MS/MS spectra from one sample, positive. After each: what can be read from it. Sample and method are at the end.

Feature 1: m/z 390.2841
57.0700, 6% = C4H9+; 58.0654, 2%; 60.0446, 3%; 62.0602, 8% = C2H8NO+; 69.0698, 2%; 71.0855, 8% = C5H11+; 81.0698, 2%; 84.0442, 4% = C4H6NO+; 86.0599, 18% = C4H8NO+; 86.0963, 14% = C5H12N+; 93.0698, 2%; 95.0854, 3%; 104.0705, 100% = C4H10NO2+; 109.1012, 2%; 120.0806, 54% = C8H10N+; 121.0838, 3%; 149.0231, 59% = C8H5O3+; 166.0860, 41% = C9H12NO2+; 167.0336, 7% = C8H7O4+; 167.0893, 3%; 197.1284, 15%; 204.1591, 10% = C10H22NO3+; 232.0965, 2%; 275.0365, 2%; 276.1799, 6% = C13H26NO5+; 320.1124, 2%; 321.1077, 3%; 336.2522, 6% = C20H34NO3+ (3 H2O lost); 354.2631, 3%; 372.0855, 3%; 372.2724, 2%; 390.2841, 16% = C20H40NO6+ (precursor)
Best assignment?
Composition C20H40NO6+; not identified further. Another ion of the same compound would help confirm this. Estimated probability 0.92. RT 4.1 min.

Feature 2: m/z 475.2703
67.0520, 6%; 67.0561, 10%; 85.0610, 17%; 95.0513, 13%; 95.0876, 7%; 107.0878, 7%; 109.0670, 6%; 109.1034, 6%; 113.0532, 9%; 113.0620, 48%; 121.0671, 6%; 123.0828, 10%; 133.1036, 5%; 149.0987, 5%; 161.0986, 6%; 163.0755, 9% = C10H11O2+; 173.0988, 6%; 218.0809, 7%; 251.1428, 6% = C18H19O+; 281.1527, 5% = C19H21O2+; 285.1843, 5% = C19H25O2+; 297.1505, 6%; 309.1841, 15% = C21H25O2+; 327.1952, 19% = C21H27O3+; 345.2064, 16% = C21H29O4+; 378.0495, 9%; 381.2041, 6%; 399.2156, 34% = C24H31O5+ (C3H8O2 lost); 400.2184, 5%; 403.2263, 7% = C27H31O3+ (H8O4 lost); 421.2348, 15%; 434.1131, 7%; 439.2454, 32%; 440.2485, 6%; 457.2570, 100% = C27H37O6+ (H2O lost); 458.2613, 19%
Which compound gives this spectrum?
Composition C27H39O7+; not identified further. Estimated probability 0.99. RT 4.2 min.

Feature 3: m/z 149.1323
55.0181, 4%; 55.0544, 3%; 57.0701, 3%; 67.0542, 2%; 69.0699, 6% = C5H9+ (C6H8 lost); 79.0542, 10% = C6H7+ (C5H10 lost); 81.0698, 9% = C6H9+ (C5H8 lost); 91.0540, 9% = C7H7+ (C4H10 lost); 93.0698, 38% = C7H9+ (C4H8 lost); 95.0490, 3%; 95.0852, 2%; 103.0542, 6%; 105.0334, 24%; 105.0697, 8% = C8H9+ (C3H8 lost); 106.0649, 2%; 107.0489, 4%; 107.0854, 73% = C8H11+ (C3H6 lost); 108.0880, 4%; 119.0853, 3%; 121.0283, 5%; 121.0648, 8%; 121.1010, 100%; 122.0597, 2%; 122.0960, 3%; 122.1044, 7%; 123.0801, 2%; 131.0491, 7%; 131.0853, 3%; 133.1007, 2%; 149.1323, 79% = C11H17+ (precursor)
What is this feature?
Composition C11H17+; not identified further. Estimated probability 1.00. RT 4.0 min.

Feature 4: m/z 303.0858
113.0595, 3% = C6H9O2+; 201.0909, 1%; 213.0907, 3% = C14H13O2+ (C2H2O4 lost); 217.0851, 1%; 225.0537, 1%; 229.0856, 18% = C14H13O3+ (C2H2O3 lost); 230.0889, 2%; 231.0642, 2%; 239.0700, 2%; 241.0856, 2% = C15H13O3+ (CH2O3 lost); 257.0804, 10% = C15H13O4+ (CH2O2 lost); 258.0841, 1%; 259.0963, 2%; 267.0649, 2%; 273.0756, 2%; 285.0752, 52% = C16H13O5+ (H2O lost); 286.0786, 5%; 303.0856, 100% = C16H15O6+ (precursor)
Which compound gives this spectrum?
C16H15O6+; most likely C16H14O6 as [M+H]+. No structure assigned. Estimated probability 0.94. RT 4.1 min.

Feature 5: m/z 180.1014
55.0181, 8% = C3H3O+; 57.0701, 31% = C4H9+; 67.0179, 9% = C4H3O+; 79.0541, 9% = C6H7+; 83.0126, 9% = C4H3O2+ (C6H11N lost); 86.0963, 10%; 93.0698, 18% = C7H9+ (C3H5NO2 lost); 95.0490, 13% = C6H7O+ (C4H7NO lost); 95.0854, 10% = C7H11+ (C3H3NO2 lost); 96.0443, 26% = C5H6NO+ (C5H8O lost); 97.0283, 21% = C5H5O2+ (C5H9N lost); 97.0647, 10% = C6H9O+ (C4H5NO lost); 105.0698, 8% = C8H9+ (C2H5NO2 lost); 107.0854, 18% = C8H11+ (C2H3NO2 lost); 110.0963, 9% = C7H12N+ (C3H2O2 lost); 111.0803, 15% = C7H11O+ (C3H3NO lost); 115.0388, 19%; 119.0854, 8% = C9H11+ (CH3NO2 lost); 120.0443, 15% = C7H6NO+ (C3H8O lost); 121.0646, 19% = C8H9O+ (C2H5NO lost); 121.1010, 14%; 124.0392, 62% = C6H6NO2+ (C4H8 lost); 125.0231, 16%; 135.0803, 25% = C9H11O+ (CH3NO lost); 135.1166, 8%; 138.0912, 63% = C8H12NO+ (C2H2O lost); 139.0384, 8%; 139.0752, 19% = C8H11O2+ (C2H3N lost); 148.0516, 15% = C9H8O2+•; 152.1068, 30% = C9H14NO+ (CO lost); 153.0908, 21% = C9H13O2+ (HCN lost); 157.0570, 26%; 161.0594, 8%; 162.0910, 19% = C10H12NO+ (H2O lost); 163.0751, 41% = C10H11O2+ (NH3 lost); 180.1016, 100% = C10H14NO2+ (precursor)
Which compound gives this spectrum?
Ion formula probably C10H14NO2+. Estimated probability 0.87. RT 4.0 min.

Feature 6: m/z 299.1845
55.0545, 15% = C4H7+; 67.0543, 46% = C5H7+; 69.0699, 26% = C5H9+; 79.0541, 27% = C6H7+; 81.0698, 57% = C6H9+; 91.0541, 28% = C7H7+; 93.0697, 77% = C7H9+; 95.0854, 90% = C7H11+; 97.0647, 15% = C6H9O+; 97.1010, 14% = C7H13+; 101.0596, 26% = C5H9O2+; 105.0697, 27% = C8H9+; 107.0854, 33% = C8H11+; 109.1010, 44% = C8H13+; 111.0439, 27% = C6H7O2+; 119.0854, 61% = C9H11+; 121.1010, 35%; 129.0545, 22% = C6H9O3+; 131.0854, 15% = C10H11+; 133.1010, 45% = C10H13+; 135.1166, 20% = C10H15+; 137.0959, 17% = C9H13O+; 147.0802, 66% = C10H11O+; 147.1165, 27% = C11H15+; 161.1321, 20% = C12H17+; 175.1479, 100% = C13H19+; 185.1321, 39% = C14H17+; 186.1123, 16%; 203.1430, 55% = C14H19O+ (C2H8O4 lost); 221.1533, 47% = C14H21O2+ (C2H6O3 lost); 235.1689, 59% = C15H23O2+ (CH2O2 + H2O lost); 239.1635, 19% = C14H23O3+ (C2H4O2 lost); 245.1532, 15% = C16H21O2+ (3 H2O lost); 263.1637, 42% = C16H23O3+ (2 H2O lost); 272.0917, 31%; 281.1742, 48% = C16H25O4+ (H2O lost)
Which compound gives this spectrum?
Composition C16H27O5+; not identified further. Estimated probability 1.00. RT 4.2 min.

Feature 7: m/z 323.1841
67.0542, 3% = C5H7+; 79.0540, 3% = C6H7+; 81.0698, 9% = C6H9+; 83.0490, 3% = C5H7O+; 91.0540, 3% = C7H7+; 93.0697, 5% = C7H9+; 95.0490, 5% = C6H7O+; 95.0854, 3% = C7H11+; 105.0697, 2% = C8H9+; 107.0490, 4% = C7H7O+; 107.0853, 6% = C8H11+; 109.0646, 34% = C7H9O+; 109.1010, 2% = C8H13+; 117.0697, 4% = C9H9+; 121.1010, 4%; 131.0854, 7% = C10H11+; 133.0646, 6% = C9H9O+; 133.1008, 3% = C10H13+; 135.0802, 6% = C9H11O+; 137.0595, 51% = C8H9O2+; 138.0628, 3%; 147.0803, 2% = C10H11O+; 149.0958, 14% = C10H13O+; 159.0801, 7% = C11H11O+; 177.0907, 14% = C11H13O2+; 189.0908, 2% = C12H13O2+; 195.1011, 7% = C11H15O3+; 198.1124, 4%; 207.1013, 5% = C12H15O3+; 241.1582, 2% = C17H21O+ (CH6O4 lost); 269.1532, 8% = C18H21O2+ (3 H2O lost); 281.1717, 9%; 282.1757, 2%; 287.1635, 8% = C18H23O3+ (2 H2O lost); 305.1739, 11% = C18H25O4+ (H2O lost); 323.1830, 100% = C18H27O5+ (precursor)
What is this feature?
Composition C18H27O5+; not identified further. Estimated probability 0.99. RT 4.2 min.

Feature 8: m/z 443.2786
81.0698, 3%; 85.0647, 5% = C5H9O+; 95.0490, 4%; 95.0854, 5% = C7H11+; 97.0647, 3%; 107.0853, 4% = C8H11+; 109.0646, 4%; 109.1011, 4%; 113.0595, 4%; 119.0854, 3%; 121.0646, 17% = C8H9O+; 123.0802, 8% = C8H11O+; 137.0959, 4% = C9H13O+; 161.0958, 5% = C11H13O+; 165.0907, 5% = C10H13O2+; 173.0959, 3%; 179.1064, 10% = C11H15O2+; 209.1322, 4%; 227.1427, 12% = C16H19O+; 243.1739, 3%; 265.1585, 3%; 283.1689, 7% = C19H23O2+; 287.1633, 4%; 301.1791, 6% = C19H25O3+; 311.1999, 11% = C21H27O2+; 313.2158, 3%; 329.2104, 20% = C21H29O3+; 330.2139, 3%; 355.2266, 3%; 357.2050, 5% = C22H29O4+ (C5H10O lost); 389.2468, 4%; 407.2571, 16% = C27H35O3+ (2 H2O lost); 408.2607, 4%; 425.2677, 100% = C27H37O4+ (H2O lost); 426.2711, 19%; 443.2787, 30% = C27H39O5+ (precursor)
Identity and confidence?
Composition C27H39O5+; not identified further. Estimated probability 1.00. RT 4.1 min.

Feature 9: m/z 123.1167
53.0388, 3%; 55.0544, 3%; 57.0701, 7% = C4H9+ (C5H6 lost); 67.0543, 22% = C5H7+ (C4H8 lost); 69.0698, 2%; 79.0542, 19% = C6H7+ (C3H8 lost); 80.0494, 15%; 81.0698, 100% = C6H9+ (C3H6 lost); 82.0730, 3%; 93.0698, 2%; 95.0490, 32%; 95.0854, 22% = C7H11+ (C2H4 lost); 96.0442, 11%; 105.0327, 4%; 123.1166, 93% = C9H15+ (precursor)
What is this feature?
Composition C9H15+; not identified further. Possibly formed in the source. Estimated probability 0.98. RT 4.0 min.

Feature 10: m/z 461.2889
67.0542, 2%; 85.0647, 9% = C5H9O+; 95.0490, 3%; 107.0854, 3%; 113.0595, 8% = C6H9O2+; 123.0803, 2%; 131.0853, 5% = C10H11+; 143.1065, 2%; 145.1009, 2%; 149.0958, 16% = C10H13O+; 161.0957, 3%; 237.1633, 5% = C18H21+; 247.1477, 4% = C19H19+; 255.1739, 5% = C18H23O+; 265.1584, 23%; 266.1617, 3%; 283.1688, 24% = C19H23O2+; 284.1721, 3%; 295.2048, 3%; 301.1791, 100% = C19H25O3+; 302.1825, 13%; 313.2156, 5% = C21H29O2+; 331.2272, 2%; 385.2365, 9% = C24H33O4+ (C3H8O2 lost); 407.2574, 3%; 425.2678, 6% = C27H37O4+ (2 H2O lost); 443.2783, 27% = C27H39O5+ (H2O lost); 444.2814, 6%; 461.2892, 12% = C27H41O6+ (precursor)
Annotation?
C27H41O6+; most likely C27H40O6 as [M+H]+. No structure assigned. Likely class: Steroids and steroid derivatives. Estimated probability 0.74. RT 4.0 min.

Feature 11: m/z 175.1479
55.0538, 2% = C4H7+; 69.0692, 7% = C5H9+; 81.0698, 2%; 83.0854, 2% = C6H11+ (C7H8 lost); 91.0540, 2% = C7H7+ (C6H12 lost); 93.0697, 1%; 95.0854, 2%; 105.0698, 7% = C8H9+ (C5H10 lost); 107.0854, 2% = C8H11+ (C5H8 lost); 119.0854, 30% = C9H11+ (C4H8 lost); 120.0885, 2%; 121.1010, 2%; 130.0649, 2%; 131.0854, 1%; 133.1010, 44% = C10H13+ (C3H6 lost); 134.1041, 3%; 135.0440, 1%; 135.1167, 2% = C10H15+ (C3H4 lost); 145.1007, 1%; 147.1166, 19% = C11H15+ (C2H4 lost); 148.1199, 1%; 157.1009, 1%; 160.1244, 2%; 173.1323, 2%; 175.1478, 100% = C13H19+ (precursor)
What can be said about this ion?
Composition C13H19+; not identified further. Estimated probability 1.00. RT 4.1 min.
Ranked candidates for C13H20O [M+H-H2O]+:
- 2,5,5-trimethyl-1,3,6,7-tetrahydronaphthalen-2-ol, CC1(O)CC=C2C(=CCCC2(C)C)C1 (0.12)
- CC1=CC2=CC(O)CC(C)(C)C2CC1 (in silico) (0.03)
- none of these (0.85)

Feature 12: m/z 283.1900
67.0543, 100% = C5H7+; 69.0699, 48% = C5H9+; 71.0491, 57% = C4H7O+; 79.0542, 40% = C6H7+; 81.0698, 83% = C6H9+; 83.0854, 33% = C6H11+; 85.0647, 49% = C5H9O+; 91.0541, 37% = C7H7+; 93.0698, 50% = C7H9+; 95.0854, 63% = C7H11+; 97.0647, 35% = C6H9O+; 100.1120, 29%; 105.0698, 33% = C8H9+; 107.0854, 55% = C8H11+; 109.1011, 78% = C8H13+; 119.0854, 44% = C9H11+; 121.1010, 54%; 131.0854, 49% = C10H11+; 133.1011, 59% = C10H13+; 135.1166, 43% = C10H15+; 145.1010, 38% = C11H13+; 151.0751, 30% = C9H11O2+; 151.1115, 29% = C10H15O+; 159.1166, 30%; 169.0861, 47% = C9H13O3+; 177.0894, 38%; 187.1479, 58% = C14H19+ (C2H8O4 lost); 201.1634, 39% = C15H21+ (CH6O4 lost); 223.1690, 29% = C14H23O2+ (C2H4O2 lost); 229.1583, 29% = C16H21O+ (3 H2O lost); 242.0767, 37%; 247.1691, 74% = C16H23O2+ (2 H2O lost); 260.0870, 37%; 265.1436, 28%; 265.1798, 82% = C16H25O3+ (H2O lost); 283.1887, 67% = C16H27O4+ (precursor)
Identity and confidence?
Composition C16H27O4+; not identified further. Estimated probability 1.00. RT 4.1 min.

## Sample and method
Organism or sample type: Alternaria
Instrument: Q Exactive
Preparation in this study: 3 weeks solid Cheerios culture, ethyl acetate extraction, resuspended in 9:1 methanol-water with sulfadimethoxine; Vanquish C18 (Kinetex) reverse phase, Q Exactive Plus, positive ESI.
Material: fungal culture extract
Method: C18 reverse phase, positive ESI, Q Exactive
Extract: ethyl acetate
Time: 3 weeks
Project: Chemical and Genetic Fungal Diversity
